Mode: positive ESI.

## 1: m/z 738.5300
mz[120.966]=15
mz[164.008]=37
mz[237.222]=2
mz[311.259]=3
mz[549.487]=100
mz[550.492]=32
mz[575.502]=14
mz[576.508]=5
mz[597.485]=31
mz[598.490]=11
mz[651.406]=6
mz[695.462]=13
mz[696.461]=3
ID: Level 3: PG 32:1 | C38H73O10P | [M+NH4]+. Sum composition; the individual chains are not resolved. RT 1069 s.
Fragment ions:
- 597.485 C32H70O7P+

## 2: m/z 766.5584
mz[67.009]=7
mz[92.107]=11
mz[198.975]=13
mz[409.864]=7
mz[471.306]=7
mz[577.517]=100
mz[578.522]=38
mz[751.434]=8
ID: Level 3: PG 34:1 | C40H77O10P | [M+NH4]+. RT 1273 s.

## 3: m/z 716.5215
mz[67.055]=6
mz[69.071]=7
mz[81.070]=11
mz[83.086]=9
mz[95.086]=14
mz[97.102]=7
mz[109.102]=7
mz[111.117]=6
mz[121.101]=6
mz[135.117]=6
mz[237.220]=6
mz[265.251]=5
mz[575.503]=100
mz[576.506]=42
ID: [M+H]+ of PE 34:2, C39H74NO8P (rule-based lipid annotation). RT 1065 s.
Fragment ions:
- 135.117 C10H15+
- 121.101 C9H13+
- 111.117 C8H15+
- 109.102 C8H13+
- 97.102 C7H13+
- 95.086 C7H11+
- 83.086 C6H11+
- 81.070 C6H9+
- 69.071 C5H9+
- 67.055 C5H7+

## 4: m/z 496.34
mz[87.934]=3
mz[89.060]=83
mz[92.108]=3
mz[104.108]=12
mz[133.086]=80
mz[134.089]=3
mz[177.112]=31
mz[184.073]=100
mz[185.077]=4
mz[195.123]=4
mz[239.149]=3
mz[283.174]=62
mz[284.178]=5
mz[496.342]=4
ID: [M+H]+ of LPC 16:0, C24H50NO7P (rule-based lipid annotation). RT 1317 s.
Fragment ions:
- 496.342 precursor
- 184.073 C5H15NO4P+
- 104.108 C5H14NO+

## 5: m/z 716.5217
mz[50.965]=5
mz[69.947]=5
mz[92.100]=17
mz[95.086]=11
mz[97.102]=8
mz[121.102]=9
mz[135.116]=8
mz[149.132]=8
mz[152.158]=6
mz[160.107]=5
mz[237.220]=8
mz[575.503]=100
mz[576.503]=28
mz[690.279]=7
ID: PE 34:2, C39H74NO8P, [M+H]+; phosphatidylethanolamine by its class-specific fragments. RT 1159 s.
Fragment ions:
- 575.503 C37H67O4+
- 149.132 C11H17+
- 121.102 C9H13+
- 97.102 C7H13+
- 95.086 C7H11+

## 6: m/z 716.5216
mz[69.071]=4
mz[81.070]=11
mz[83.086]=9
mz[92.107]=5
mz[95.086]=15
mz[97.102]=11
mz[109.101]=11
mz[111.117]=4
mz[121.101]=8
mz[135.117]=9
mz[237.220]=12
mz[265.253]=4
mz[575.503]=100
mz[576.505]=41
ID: PE 34:2, C39H74NO8P, [M+H]+; phosphatidylethanolamine by its class-specific fragments. RT 1103 s.
Fragment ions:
- 265.253 C18H33O+
- 135.117 C10H15+
- 121.101 C9H13+
- 109.101 C8H13+
- 97.102 C7H13+
- 95.086 C7H11+
- 83.086 C6H11+
- 81.070 C6H9+

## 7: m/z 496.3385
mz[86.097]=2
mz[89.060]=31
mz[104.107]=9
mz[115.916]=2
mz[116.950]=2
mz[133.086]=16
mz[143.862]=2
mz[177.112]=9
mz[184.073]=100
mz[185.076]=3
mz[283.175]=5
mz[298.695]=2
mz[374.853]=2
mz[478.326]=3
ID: Level 3: LPC 16:0 | C24H50NO7P | [M+H]+. RT 1292 s.
Fragment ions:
- 184.073 C5H15NO4P+
- 104.107 C5H14NO+

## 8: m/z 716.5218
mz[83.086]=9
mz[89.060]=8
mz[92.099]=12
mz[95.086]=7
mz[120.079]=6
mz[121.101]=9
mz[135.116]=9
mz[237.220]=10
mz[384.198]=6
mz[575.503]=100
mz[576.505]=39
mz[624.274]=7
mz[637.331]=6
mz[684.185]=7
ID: Lipid: PE 34:2 (C39H74NO8P, [M+H]+). Only the total of carbons and double bonds is known. RT 1280 s.
Fragment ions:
- 135.116 C10H15+
- 121.101 C9H13+
- 95.086 C7H11+
- 83.086 C6H11+

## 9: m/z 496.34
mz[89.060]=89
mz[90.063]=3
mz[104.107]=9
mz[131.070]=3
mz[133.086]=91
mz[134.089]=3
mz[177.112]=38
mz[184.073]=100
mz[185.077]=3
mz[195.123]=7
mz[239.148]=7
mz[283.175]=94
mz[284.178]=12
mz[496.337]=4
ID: LPC 16:0, C24H50NO7P, [M+H]+; lysophosphatidylcholine by its class-specific fragments. RT 1304 s.
Fragment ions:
- 496.337 precursor
- 184.073 C5H15NO4P+
- 104.107 C5H14NO+

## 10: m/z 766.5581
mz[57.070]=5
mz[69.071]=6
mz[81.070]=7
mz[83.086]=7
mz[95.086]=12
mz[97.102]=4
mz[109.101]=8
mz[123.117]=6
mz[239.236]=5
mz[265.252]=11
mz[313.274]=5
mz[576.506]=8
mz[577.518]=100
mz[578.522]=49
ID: Level 3: PG 34:1 | C40H77O10P | [M+NH4]+. RT 1063 s.
Fragment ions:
- 313.274 C19H37O3+
- 265.252 C18H33O+
- 123.117 C9H15+
- 109.101 C8H13+
- 97.102 C7H13+
- 95.086 C7H11+
- 83.086 C6H11+
- 81.070 C6H9+
- 69.071 C5H9+
- 57.070 C4H9+

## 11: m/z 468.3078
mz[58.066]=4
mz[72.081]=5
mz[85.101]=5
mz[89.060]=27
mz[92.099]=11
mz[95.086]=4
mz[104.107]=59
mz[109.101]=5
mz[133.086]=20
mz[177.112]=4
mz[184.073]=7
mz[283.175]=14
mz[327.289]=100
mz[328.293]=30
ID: Precursor ion composition C22H47NO7P+; no structure assigned. RT 1097 s.
Fragment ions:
- 177.112 C8H17O4+
- 133.086 C6H13O3+
- 109.101 C8H13+
- 104.107 C5H14NO+
- 89.060 C4H9O2+
- 85.101 C6H13+
- 72.081 C4H10N+
- 58.066 C3H8N+

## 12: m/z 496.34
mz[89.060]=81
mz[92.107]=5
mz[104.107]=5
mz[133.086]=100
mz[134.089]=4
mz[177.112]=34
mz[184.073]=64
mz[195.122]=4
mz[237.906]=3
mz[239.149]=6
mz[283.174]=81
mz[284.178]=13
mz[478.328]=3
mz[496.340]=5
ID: Level 3: LPC 16:0 | C24H50NO7P | [M+H]+. The spectrum gives chain length, not branching or attachment site. RT 1330 s.
Fragment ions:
- 496.340 precursor
- 184.073 C5H15NO4P+
- 104.107 C5H14NO+

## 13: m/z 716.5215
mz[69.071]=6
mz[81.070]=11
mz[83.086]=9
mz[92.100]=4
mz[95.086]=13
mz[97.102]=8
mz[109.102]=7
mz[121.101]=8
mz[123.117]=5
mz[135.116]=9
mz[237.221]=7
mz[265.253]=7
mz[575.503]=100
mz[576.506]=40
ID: PE 34:2, C39H74NO8P, [M+H]+; phosphatidylethanolamine by its class-specific fragments. RT 1090 s.
Fragment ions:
- 265.253 C18H33O+
- 237.221 C16H29O+
- 135.116 C10H15+
- 123.117 C9H15+
- 121.101 C9H13+
- 109.102 C8H13+
- 97.102 C7H13+
- 95.086 C7H11+
- 83.086 C6H11+
- 81.070 C6H9+
- 69.071 C5H9+

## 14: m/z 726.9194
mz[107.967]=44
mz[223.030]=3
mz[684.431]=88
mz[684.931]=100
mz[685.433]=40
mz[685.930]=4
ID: Unassigned. RT 1244 s.

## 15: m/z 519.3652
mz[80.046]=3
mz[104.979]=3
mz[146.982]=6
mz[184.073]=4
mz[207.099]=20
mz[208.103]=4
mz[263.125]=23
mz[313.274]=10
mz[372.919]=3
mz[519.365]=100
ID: Unassigned. RT 1239 s.

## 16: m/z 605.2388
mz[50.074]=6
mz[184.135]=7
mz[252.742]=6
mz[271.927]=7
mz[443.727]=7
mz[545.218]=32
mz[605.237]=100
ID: Unassigned. RT 1190 s.

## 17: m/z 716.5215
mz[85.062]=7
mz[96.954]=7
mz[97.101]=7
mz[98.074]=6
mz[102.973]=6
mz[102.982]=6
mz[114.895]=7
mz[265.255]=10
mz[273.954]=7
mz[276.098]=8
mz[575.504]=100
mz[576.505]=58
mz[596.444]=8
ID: [M+H]+ of PE 34:2, C39H74NO8P (rule-based lipid annotation). RT 1228 s.
Fragment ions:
- 596.444 C34H63NO5P+
- 575.504 C37H67O4+
- 97.101 C7H13+

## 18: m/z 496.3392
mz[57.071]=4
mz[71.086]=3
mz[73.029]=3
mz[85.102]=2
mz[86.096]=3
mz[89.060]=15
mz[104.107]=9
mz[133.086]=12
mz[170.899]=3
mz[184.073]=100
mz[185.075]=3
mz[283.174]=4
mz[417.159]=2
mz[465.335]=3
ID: [M+H]+ of LPC 16:0, C24H50NO7P (rule-based lipid annotation). RT 1278 s.
Fragment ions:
- 184.073 C5H15NO4P+
- 104.107 C5H14NO+

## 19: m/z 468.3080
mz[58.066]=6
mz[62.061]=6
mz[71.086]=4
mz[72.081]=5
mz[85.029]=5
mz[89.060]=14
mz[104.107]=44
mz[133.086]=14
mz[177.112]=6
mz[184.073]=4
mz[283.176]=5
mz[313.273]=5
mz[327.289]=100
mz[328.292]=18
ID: Lipid: LPE 17:0 (C22H46NO7P, [M+H]+). RT 1084 s.
Fragment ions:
- 177.112 C8H17O4+
- 133.086 C6H13O3+
- 89.060 C4H9O2+
- 85.029 C4H5O2+
- 72.081 C4H10N+
- 71.086 C5H11+
- 62.061 C2H8NO+
- 58.066 C3H8N+

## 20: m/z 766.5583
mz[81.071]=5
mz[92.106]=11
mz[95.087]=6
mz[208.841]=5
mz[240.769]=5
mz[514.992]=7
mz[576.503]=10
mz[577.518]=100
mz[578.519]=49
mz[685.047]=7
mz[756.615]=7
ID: Lipid: PG 34:1 (C40H77O10P, [M+NH4]+). RT 1101 s.
Fragment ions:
- 95.087 C7H11+
- 81.071 C6H9+

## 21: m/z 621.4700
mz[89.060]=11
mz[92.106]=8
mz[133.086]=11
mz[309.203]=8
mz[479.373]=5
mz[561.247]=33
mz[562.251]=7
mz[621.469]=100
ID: No confident match or formula. RT 1325 s.

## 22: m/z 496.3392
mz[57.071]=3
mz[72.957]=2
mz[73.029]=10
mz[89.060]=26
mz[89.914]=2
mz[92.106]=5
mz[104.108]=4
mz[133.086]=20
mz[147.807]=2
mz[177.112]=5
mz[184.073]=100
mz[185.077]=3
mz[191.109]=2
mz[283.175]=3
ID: lysophosphatidylcholine; LPC 16:0; C24H50NO7P; [M+H]+. RT 1240 s.
Fragment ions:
- 184.073 C5H15NO4P+
- 73.029 C3H5O2+

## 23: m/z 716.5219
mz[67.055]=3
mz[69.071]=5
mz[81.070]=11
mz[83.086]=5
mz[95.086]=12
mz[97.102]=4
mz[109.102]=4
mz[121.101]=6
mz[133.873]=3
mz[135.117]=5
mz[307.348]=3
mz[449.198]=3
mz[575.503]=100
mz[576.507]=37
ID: Level 3: PE 34:2 | C39H74NO8P | [M+H]+. RT 1114 s.
Fragment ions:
- 135.117 C10H15+
- 121.101 C9H13+
- 109.102 C8H13+
- 95.086 C7H11+
- 83.086 C6H11+
- 81.070 C6H9+
- 69.071 C5H9+

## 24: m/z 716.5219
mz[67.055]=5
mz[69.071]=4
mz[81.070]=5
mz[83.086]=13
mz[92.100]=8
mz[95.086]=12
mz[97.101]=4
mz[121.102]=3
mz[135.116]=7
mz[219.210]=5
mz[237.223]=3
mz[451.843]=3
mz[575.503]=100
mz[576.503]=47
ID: Lipid: PE 34:2 (C39H74NO8P, [M+H]+). RT 1135 s.
Fragment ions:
- 575.503 C37H67O4+
- 135.116 C10H15+
- 97.101 C7H13+
- 95.086 C7H11+
- 83.086 C6H11+
- 81.070 C6H9+
- 67.055 C5H7+

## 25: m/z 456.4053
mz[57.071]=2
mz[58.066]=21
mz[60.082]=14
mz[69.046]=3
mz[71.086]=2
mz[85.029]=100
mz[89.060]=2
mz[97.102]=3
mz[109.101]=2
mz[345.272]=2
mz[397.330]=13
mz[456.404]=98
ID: Fragments are those of a acylcarnitine. Mass fits CAR 20:0, C27H53NO4, as [M+H]+. RT 1067 s.
Fragment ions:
- 456.404 precursor
- 85.029 C4H5O2+
- 60.082 C3H10N+
- 58.066 C3H8N+

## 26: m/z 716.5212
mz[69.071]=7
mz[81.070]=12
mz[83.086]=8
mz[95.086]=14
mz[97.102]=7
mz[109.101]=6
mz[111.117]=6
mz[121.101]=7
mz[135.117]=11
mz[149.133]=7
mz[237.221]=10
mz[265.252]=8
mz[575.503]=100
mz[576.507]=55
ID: Level 3: PE 34:2 | C39H74NO8P | [M+H]+. RT 1077 s.
Fragment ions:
- 237.221 C16H29O+
- 149.133 C11H17+
- 135.117 C10H15+
- 121.101 C9H13+
- 111.117 C8H15+
- 109.101 C8H13+
- 97.102 C7H13+
- 95.086 C7H11+
- 83.086 C6H11+
- 81.070 C6H9+
- 69.071 C5H9+

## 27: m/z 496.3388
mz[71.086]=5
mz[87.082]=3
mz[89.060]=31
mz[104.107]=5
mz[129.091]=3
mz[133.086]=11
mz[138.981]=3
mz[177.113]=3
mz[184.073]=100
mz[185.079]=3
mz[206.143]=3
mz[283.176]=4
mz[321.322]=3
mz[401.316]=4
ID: Lipid: LPC 16:0 (C24H50NO7P, [M+H]+). RT 1265 s.
Fragment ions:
- 184.073 C5H15NO4P+
- 104.107 C5H14NO+
- 71.086 C5H11+

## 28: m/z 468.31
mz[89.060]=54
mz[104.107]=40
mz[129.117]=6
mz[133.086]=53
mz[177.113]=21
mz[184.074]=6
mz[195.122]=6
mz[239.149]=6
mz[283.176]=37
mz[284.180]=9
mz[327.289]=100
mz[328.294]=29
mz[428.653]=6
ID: Formula only (level 4): ion C22H47NO7P+; adduct uncertain. RT 1113 s.
Fragment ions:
- 184.074 C5H15NO4P+
- 177.113 C8H17O4+
- 133.086 C6H13O3+
- 104.107 C5H14NO+
- 89.060 C4H9O2+

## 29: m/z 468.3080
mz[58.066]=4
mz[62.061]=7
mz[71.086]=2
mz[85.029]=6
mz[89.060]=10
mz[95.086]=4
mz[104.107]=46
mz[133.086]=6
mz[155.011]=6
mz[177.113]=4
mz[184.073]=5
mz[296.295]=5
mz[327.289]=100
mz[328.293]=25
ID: Lipid: LPE 17:0 (C22H46NO7P, [M+H]+). RT 1071 s.
Fragment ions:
- 296.295 C19H38NO+
- 155.011 C3H8O5P+
- 133.086 C6H13O3+
- 95.086 C7H11+
- 89.060 C4H9O2+
- 85.029 C4H5O2+
- 62.061 C2H8NO+
- 58.066 C3H8N+

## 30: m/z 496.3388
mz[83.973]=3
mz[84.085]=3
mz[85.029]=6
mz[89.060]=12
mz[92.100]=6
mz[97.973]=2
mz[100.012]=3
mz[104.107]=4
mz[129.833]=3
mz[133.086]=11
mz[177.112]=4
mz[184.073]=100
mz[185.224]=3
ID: [M+H]+ of LPC 16:0, C24H50NO7P (rule-based lipid annotation). RT 1189 s.
Fragment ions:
- 184.073 C5H15NO4P+
- 85.029 C4H5O2+

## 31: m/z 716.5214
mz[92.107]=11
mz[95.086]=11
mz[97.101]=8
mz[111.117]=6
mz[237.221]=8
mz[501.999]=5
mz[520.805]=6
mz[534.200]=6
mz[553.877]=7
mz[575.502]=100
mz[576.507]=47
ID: [M+H]+ of PE 34:2, C39H74NO8P (rule-based lipid annotation). Only the total of carbons and double bonds is known. RT 1268 s.
Fragment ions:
- 111.117 C8H15+
- 97.101 C7H13+
- 95.086 C7H11+

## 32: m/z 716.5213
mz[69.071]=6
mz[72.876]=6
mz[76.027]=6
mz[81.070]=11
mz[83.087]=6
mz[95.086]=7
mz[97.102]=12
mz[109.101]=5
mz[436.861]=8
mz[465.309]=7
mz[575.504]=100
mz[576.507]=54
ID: PE 34:2, C39H74NO8P, [M+H]+; phosphatidylethanolamine by its class-specific fragments. RT 1215 s.
Fragment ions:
- 575.504 C37H67O4+
- 109.101 C8H13+
- 97.102 C7H13+
- 95.086 C7H11+
- 83.087 C6H11+
- 81.070 C6H9+
- 69.071 C5H9+

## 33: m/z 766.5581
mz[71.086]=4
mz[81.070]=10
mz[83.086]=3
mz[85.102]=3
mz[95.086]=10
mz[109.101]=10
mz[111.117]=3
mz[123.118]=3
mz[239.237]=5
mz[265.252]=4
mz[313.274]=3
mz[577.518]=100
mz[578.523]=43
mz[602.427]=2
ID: [M+NH4]+ of PG 34:1, C40H77O10P (rule-based lipid annotation). RT 1088 s.
Fragment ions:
- 239.237 C16H31O+
- 109.101 C8H13+
- 95.086 C7H11+
- 81.070 C6H9+

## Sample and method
Sample origin: Theonella swinhoei
Mass spectrometer: Q Exactive
Preparation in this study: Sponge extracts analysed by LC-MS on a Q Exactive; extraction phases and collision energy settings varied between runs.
Material: sponge tissue
Title: Theonella swinhoei (white chemotype)
Repository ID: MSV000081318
